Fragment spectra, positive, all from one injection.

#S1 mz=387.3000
60.045[0.86] C2H6NO+
81.070[0.48] C6H9+
95.086[0.48] C7H11+
107.086[0.54] C8H11+
109.101[0.71] C8H13+
121.101[0.49]
131.086[0.59]
133.101[0.58]
145.101[0.48]
147.080[0.74] C10H11O+
147.117[0.47]
157.101[0.60]
159.117[0.47]
171.117[0.47]
173.133[0.47]
199.148[0.88] C15H19+
213.164[0.92] C16H21+
251.179[0.79]
269.190[0.52] C19H25O+
269.226[1.00] C20H29+
328.263[0.51] C22H34NO+
387.301[0.48] C24H39N2O2+ precursor
Annotation: Ion formula C24H39N2O2+; adduct and structure open. This ion alone may not settle the call. Confidence 0.96. Retention 341 s.

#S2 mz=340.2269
60.045[0.09] C2H6NO+
69.070[0.04] C5H9+
74.097[0.12] C4H12N+
81.070[0.04] C6H9+
95.086[0.06] C7H11+
109.102[0.04] C8H13+
131.086[0.06]
145.101[0.04]
147.080[0.06] C10H11O+
157.101[0.25]
161.096[0.05] C11H13O+
171.117[0.25]
183.117[0.15] C14H15+
197.133[0.05] C15H17+
253.195[0.07] C19H25+
255.210[0.05]
265.194[0.05]
281.189[0.07]
283.205[0.20]
299.200[0.13] C20H27O2+
323.200[0.10] C22H27O2+
340.227[1.00] C22H30NO2+ precursor
Annotation: Ion formula C22H30NO2+; adduct and structure open. Confidence 0.98. Retention 359 s.

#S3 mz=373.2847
60.045[0.12] C2H6NO+
95.086[0.10] C7H11+
107.086[0.06] C8H11+
109.101[0.12] C8H13+
110.097[0.20] C7H12N+
121.101[0.06]
131.086[0.15]
133.101[0.06]
147.117[0.08]
152.107[0.10] C9H14NO+
159.117[0.12]
173.132[1.00]
174.136[0.16]
185.132[0.14]
199.148[0.08] C15H19+
253.195[0.08] C19H25+
255.210[0.27] C19H27+
269.190[0.08] C19H25O+
272.237[0.09] C19H30N+
314.247[0.14]
314.284[0.22] C22H36N+
373.282[0.16] C23H37N2O2+ precursor
Annotation: Ion formula C23H37N2O2+; adduct and structure open. This ion alone may not settle the call. Confidence 0.94. Retention 355 s.

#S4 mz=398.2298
57.071[0.02] C4H9+
60.045[0.03] C2H6NO+
74.097[0.15] C4H12N+
81.071[0.02] C6H9+
95.086[0.03] C7H11+
107.086[0.03] C8H11+
109.101[0.02] C8H13+
121.101[0.02]
128.144[0.02] C8H18N+
133.101[0.02]
137.096[0.02] C9H13O+
159.117[0.02]
173.133[0.02]
211.148[0.02] C16H19+
253.195[0.03] C19H25+
262.225[0.02]
279.251[0.03]
296.259[0.03]
297.262[0.09]
339.194[0.03] C20H28NaO3+
354.240[0.05] C21H33NNaO2+
398.230[1.00] C22H33NNaO4+ precursor
Annotation: Ion formula C22H33NNaO4+; adduct and structure open. This ion alone may not settle the call. Confidence 0.98. Retention 340 s.

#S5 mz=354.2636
60.045[0.09] C2H6NO+
74.097[0.05] C4H12N+
81.070[0.05] C6H9+
95.086[0.06] C7H11+
100.112[0.89] C6H14N+
101.116[0.06]
131.085[0.05]
142.123[0.13] C8H16NO+
145.101[0.05]
157.101[0.15]
171.117[0.07]
181.101[0.05] C14H13+
183.117[0.05] C14H15+
195.117[0.38]
196.120[0.05]
209.132[0.08]
251.179[1.00] C19H23+
252.183[0.19]
297.184[0.30]
298.188[0.06]
312.195[0.16]
314.211[0.04]
Annotation: Ion formula C20H36NO4+; adduct and structure open. Confidence 0.94. Retention 334 s.

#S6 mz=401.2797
57.071[0.06] C4H9+
59.061[0.07] C2H7N2+
60.045[0.17] C2H6NO+
74.097[0.59] C4H12N+
81.070[0.09] C6H9+
93.070[0.07] C7H9+
95.086[0.09] C7H11+
107.086[0.10] C8H11+
109.102[0.13] C8H13+
111.092[0.18] C6H11N2+
121.101[0.09]
123.117[0.18]
133.101[0.13]
136.062[0.07]
145.101[0.09]
147.117[0.11]
159.117[0.07]
175.148[0.09] C13H19+
283.170[0.09] C19H23O2+
284.201[0.31] C19H26NO+
343.273[0.07]
401.281[1.00] C24H37N2O3+ precursor
Annotation: Ion formula C24H37N2O3+; adduct and structure open. This ion alone may not settle the call. Confidence 0.92. Retention 368 s.

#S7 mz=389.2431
60.045[0.20] C2H6NO+
74.097[0.16] C4H12N+
81.070[0.08] C6H9+
93.070[0.07] C7H9+
95.086[0.10] C7H11+
107.086[0.12] C8H11+
109.101[0.14] C8H13+
121.101[0.10]
133.101[0.11]
145.101[0.09]
147.117[0.09]
149.096[0.09] C10H13O+
157.101[0.09]
159.080[0.14] C11H11O+
185.096[0.19] C13H13O+
185.133[0.09]
199.148[0.09] C15H19+
253.195[0.13] C19H25+
267.174[0.09] C19H23O+
271.206[0.12] C19H27O+
313.179[1.00] C20H25O3+
314.182[0.25]
Annotation: Ion formula C22H33N2O4+; adduct and structure open. This ion alone may not settle the call. Confidence 0.95. Retention 344 s.

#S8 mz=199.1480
69.070[0.04] C5H9+
74.097[0.17]
81.071[0.04] C6H9+
93.070[0.03] C7H9+
95.086[0.03] C7H11+
100.076[0.05]
105.070[0.07] C8H9+
107.086[0.04] C8H11+
119.086[0.04] C9H11+
129.070[0.07] C10H9+
131.086[0.09]
142.078[0.04]
143.086[0.45] C11H11+
144.089[0.05]
145.101[0.22]
156.093[0.04]
157.101[0.39]
158.105[0.06]
159.117[0.13]
171.117[0.07]
184.124[0.05] C14H16+•
199.148[1.00] C15H19+ precursor
Annotation: Ion formula C15H19+; adduct and structure open. Confidence 1.00. Retention 342 s.

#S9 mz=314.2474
72.081[0.11] C4H10N+
107.086[0.08] C8H11+
109.101[0.12] C8H13+
119.086[0.09] C9H11+
121.101[0.15]
131.086[0.09]
133.101[0.10]
143.085[0.12] C11H11+
145.101[0.10]
147.080[0.35] C10H11O+
147.117[0.33]
157.101[0.09]
159.117[0.10]
173.132[0.17]
185.132[0.10]
199.148[0.47] C15H19+
200.152[0.09]
253.195[0.10] C19H25+
255.210[1.00] C19H27+
256.214[0.23]
271.205[0.12] C19H27O+
314.248[0.08] C21H32NO+ precursor
Annotation: Ion formula C21H32NO+; adduct and structure open. Confidence 0.96. Retention 340 s.

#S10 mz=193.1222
60.045[0.26]
69.070[0.03]
79.055[0.05] C6H7+
81.070[0.43] C6H9+
93.070[0.17] C7H9+
95.086[0.12] C7H11+
105.070[0.14] C8H9+
107.086[0.19] C8H11+
119.086[0.14] C9H11+
121.101[0.06]
133.101[0.04]
135.117[0.37]
136.120[0.04]
137.132[0.29] C10H17+
147.117[1.00]
148.120[0.13]
149.133[0.05]
152.143[0.04]
165.127[0.08] C11H17O+
175.148[0.04]
177.164[0.07]
193.122[0.14] C12H17O2+ precursor
Annotation: Ion formula C12H17O2+; adduct and structure open. Confidence 0.99. Retention 339 s.

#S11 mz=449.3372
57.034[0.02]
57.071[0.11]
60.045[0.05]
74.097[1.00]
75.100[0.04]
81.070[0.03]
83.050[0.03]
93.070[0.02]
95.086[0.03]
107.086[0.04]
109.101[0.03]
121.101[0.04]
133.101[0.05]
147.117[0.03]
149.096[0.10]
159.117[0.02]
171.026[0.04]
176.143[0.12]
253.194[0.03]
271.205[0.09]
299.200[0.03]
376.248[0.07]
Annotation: Unknown. Retention 359 s.

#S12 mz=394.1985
57.071[0.01] C4H9+
60.045[0.02] C2H6NO+
74.097[0.13] C4H12N+
81.070[0.02] C6H9+
93.070[0.01] C7H9+
95.086[0.02] C7H11+
107.086[0.01] C8H11+
109.101[0.01] C8H13+
113.096[0.01] C7H13O+
114.128[0.02] C7H16N+
119.086[0.01] C9H11+
121.101[0.01]
128.143[0.01] C8H18N+
133.101[0.01]
147.117[0.01]
168.138[0.01] C10H18NO+
186.149[0.01] C10H20NO2+
203.179[0.03] C15H23+
261.221[0.02]
278.248[0.02]
296.258[0.09]
394.198[1.00] C22H29NNaO4+ precursor
Annotation: Ion formula C22H29NNaO4+; adduct and structure open. This ion alone may not settle the call. Confidence 0.97. Retention 343 s.

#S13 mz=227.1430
69.071[0.07] C5H9+
81.070[0.09] C6H9+
83.086[0.06] C6H11+
95.086[0.15] C7H11+
107.049[0.11] C7H7O+
107.086[0.05] C8H11+
109.101[0.06] C8H13+
121.065[0.08] C8H9O+
133.065[0.46] C9H9O+
133.101[0.05]
134.068[0.06]
145.065[0.10] C10H9O+
147.080[0.25] C10H11O+
157.065[0.15] C11H9O+
159.080[0.13] C11H11O+
171.080[0.72] C12H11O+
172.084[0.11]
185.096[0.23] C13H13O+
198.104[0.09] C14H14O+•
199.111[0.08] C14H15O+
212.119[0.07]
227.143[1.00] C16H19O+ precursor
Annotation: Ion formula C16H19O+; adduct and structure open. Confidence 1.00. Retention 361 s.

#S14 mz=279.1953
60.045[0.40]
81.070[0.36] C6H9+
95.086[0.53] C7H11+
105.070[0.26] C8H9+
107.086[0.32] C8H11+
109.101[0.38] C8H13+
119.086[0.41] C9H11+
121.101[0.24]
133.101[0.31]
145.101[0.26]
147.117[0.35]
155.085[0.80]
159.117[0.34]
181.101[0.36] C14H13+
195.117[0.30] C15H15+
197.132[1.00] C15H17+
201.164[0.54] C15H21+
203.179[0.53] C15H23+
211.148[0.57] C16H19+
221.132[0.53]
253.195[0.48]
279.195[0.36] C17H27O3+ precursor
Annotation: Ion formula C17H27O3+; adduct and structure open. Confidence 0.96. Retention 330 s.

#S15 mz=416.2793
58.066[0.21]
74.097[0.34]
81.070[0.06] C6H9+
95.086[0.09] C7H11+
107.086[0.10] C8H11+
109.101[0.06] C8H13+
131.085[0.06]
133.101[0.17]
147.117[0.06]
151.061[0.20]
155.085[0.24] C12H11+
159.117[0.22]
171.117[0.07]
173.132[0.10]
183.116[0.06] C14H15+
197.132[0.17] C15H17+
211.148[0.41] C16H19+
212.151[0.08]
253.195[1.00] C19H25+
254.198[0.20]
297.261[0.09]
299.200[0.19] C20H27O2+
Annotation: Ion formula C25H38NO4+; adduct and structure open. Class: Prenol lipids. Confidence 1.00. Retention 353 s.

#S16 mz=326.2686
57.071[0.09] C4H9+
60.045[0.08] C2H6NO+
74.097[1.00] C4H12N+
75.100[0.05]
81.070[0.05] C6H9+
85.065[0.04]
95.086[0.11] C7H11+
107.086[0.06] C8H11+
109.101[0.04]
133.101[0.04]
145.101[0.04]
147.080[0.08] C10H11O+
159.117[0.04]
161.096[0.05] C11H13O+
185.133[0.04]
187.112[0.05]
209.133[0.15]
227.143[0.05]
251.179[0.13]
267.173[0.04]
269.190[0.17]
286.217[0.04]
Annotation: Ion formula C19H36NO3+; adduct and structure open. Confidence 0.98. Retention 344 s.

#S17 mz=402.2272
58.066[0.02]
60.045[0.03]
74.097[0.06]
107.086[0.02]
149.060[0.02]
161.060[0.02]
175.075[0.23] C11H11O2+
176.079[0.03]
187.112[0.02]
201.091[0.10] C13H13O2+
227.107[0.02]
268.145[0.02]
283.169[0.06] C19H23O2+
315.159[0.02]
343.190[1.00] C21H27O4+
344.193[0.25]
345.197[0.03]
360.254[0.03]
Annotation: Ion C23H32NO5+, likely [M+NH4]+ of C23H28O5; structure open. Confidence 0.95. Retention 356 s.

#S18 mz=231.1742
69.070[0.18] C5H9+
81.070[0.17] C6H9+
93.070[0.15] C7H9+
95.050[1.00] C6H7O+
95.086[0.18] C7H11+
105.070[0.12] C8H9+
107.086[0.14] C8H11+
109.065[0.19] C7H9O+
109.101[0.10] C8H13+
119.086[0.13] C9H11+
121.101[0.23]
123.081[0.12] C8H11O+
125.132[0.18] C9H17+
131.085[0.12]
133.101[0.10]
145.101[0.14]
147.117[0.10]
157.101[0.14]
159.117[0.11]
173.132[0.39]
213.164[0.21] C16H21+
231.174[0.44] C16H23O+ precursor
Annotation: Ion formula C16H23O+; adduct and structure open. Confidence 1.00. Retention 356 s.

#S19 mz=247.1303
67.055[0.13] C5H7+
69.070[0.13] C5H9+
81.070[0.24] C6H9+
93.070[0.15] C7H9+
95.086[0.37] C7H11+
99.044[0.18] C5H7O2+
105.070[0.14] C8H9+
107.086[0.20] C8H11+
109.101[1.00] C8H13+
119.086[0.19] C9H11+
123.044[0.24] C7H7O2+
123.081[0.19] C8H11O+
123.117[0.17]
133.101[0.14]
145.101[0.21]
159.117[0.17]
173.096[0.21] C12H13O+
173.133[0.12]
201.164[0.27]
219.174[0.17]
229.159[0.34]
247.131[0.70] C13H20NaO3+ precursor
Annotation: Ion formula C13H20NaO3+; adduct and structure open. This ion alone may not settle the call. Confidence 0.98. Retention 356 s.

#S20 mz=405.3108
60.045[0.58] C2H6NO+
74.097[1.00] C4H12N+
81.070[0.40] C6H9+
93.070[0.27] C7H9+
95.086[0.39] C7H11+
107.086[0.42] C8H11+
109.101[0.35] C8H13+
119.086[0.29] C9H11+
121.101[0.42]
123.117[0.19]
133.101[0.32]
135.117[0.24]
145.101[0.24]
147.117[0.24]
159.117[0.26]
199.148[0.23] C15H19+
253.195[0.45]
269.189[0.31]
269.225[0.21]
346.275[0.24] C22H36NO2+
348.289[0.28] C22H38NO2+
405.315[0.44] C24H41N2O3+ precursor
Annotation: Ion formula C24H41N2O3+; adduct and structure open. This ion alone may not settle the call. Confidence 0.98. Retention 339 s.

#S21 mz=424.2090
57.071[0.04] C4H9+
60.045[0.03] C2H6NO+
69.070[0.02]
74.097[0.48] C4H12N+
75.100[0.02]
81.071[0.02] C6H9+
82.027[0.05] C2H5NNaO+
93.070[0.02]
95.086[0.03] C7H11+
105.070[0.02]
107.086[0.03] C8H11+
109.101[0.02] C8H13+
119.086[0.02]
121.101[0.03]
133.101[0.02]
135.117[0.03]
325.141[0.05] C18H22NaO4+
357.118[0.02]
365.172[0.28] C21H26NaO4+
366.175[0.07]
403.121[0.02]
424.209[1.00] C23H31NNaO5+ precursor
Annotation: Ion formula C23H31NNaO5+; adduct and structure open. This ion alone may not settle the call. Confidence 0.94. Retention 355 s.

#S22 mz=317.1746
59.050[0.05] C3H7O+
74.097[0.04]
81.070[0.04]
95.086[0.04]
107.086[0.04] C8H11+
109.101[0.06] C8H13+
121.101[0.04]
135.117[0.04]
147.080[0.06] C10H11O+
147.117[0.05]
149.096[1.00] C10H13O+
150.100[0.12]
157.101[0.05]
161.096[0.05] C11H13O+
163.075[0.08] C10H11O2+
189.127[0.07] C13H17O+
203.107[0.57] C13H15O2+
204.110[0.09]
215.107[0.06] C14H15O2+
253.159[0.05] C18H21O+
271.169[0.09] C18H23O2+
317.174[0.08] C19H25O4+ precursor
Annotation: Ion C19H25O4+, likely [M+H]+ of C19H24O4; structure open. Confidence 0.95. Retention 357 s.
Structure candidates for C19H24O4 [M+H]+, most likely first: 0.07 CC(=O)c1cc2c(cc1O)C1(C)CCCC(C)(C(=O)O)C1CC2; 0.05 CC(=O)Oc1ccc2c(c1)C1(C)CCCC(C)(C(=O)O)C1CC2; 0.03 CC(=O)c1ccc2c(c1)C(O)CC1C(C)(C(=O)O)CCCC21C; 0.85 not listed

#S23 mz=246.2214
59.050[0.06]
69.071[0.03] C5H9+
81.070[0.04] C6H9+
93.070[0.04] C7H9+
95.086[0.09] C7H11+
105.070[0.05] C8H9+
107.086[0.05] C8H11+
108.081[0.27] C7H10N+
109.101[0.10] C8H13+
119.086[0.06] C9H11+
121.101[0.06]
133.101[0.04]
135.117[0.05]
145.101[0.04]
147.117[0.04]
159.117[0.04]
173.132[0.04]
189.164[0.07] C14H21+
191.179[0.10] C14H23+
204.174[0.15] C14H22N+
229.195[0.07] C17H25+
246.221[1.00] C17H28N+ precursor
Annotation: Ion formula C17H28N+; adduct and structure open. Confidence 0.99. Retention 329 s.

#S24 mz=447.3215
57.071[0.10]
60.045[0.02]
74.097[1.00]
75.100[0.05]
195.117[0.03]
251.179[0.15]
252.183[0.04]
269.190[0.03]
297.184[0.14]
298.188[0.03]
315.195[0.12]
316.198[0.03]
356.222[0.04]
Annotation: No confident match or formula. Retention 334 s.

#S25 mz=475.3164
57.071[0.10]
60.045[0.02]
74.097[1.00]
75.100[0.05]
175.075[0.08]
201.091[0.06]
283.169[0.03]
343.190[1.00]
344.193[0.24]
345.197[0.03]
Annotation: Unassigned. Retention 356 s.

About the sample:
Source given for the study: environmental samples
MS platform: Q Exactive HF
Preparation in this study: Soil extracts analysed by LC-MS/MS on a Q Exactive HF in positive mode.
Method: positive mode LC-MS/MS, Q Exactive HF
Setting: forest
Material: forest soil
Project: Tuebingen Forest Soil Meta-Metabolome
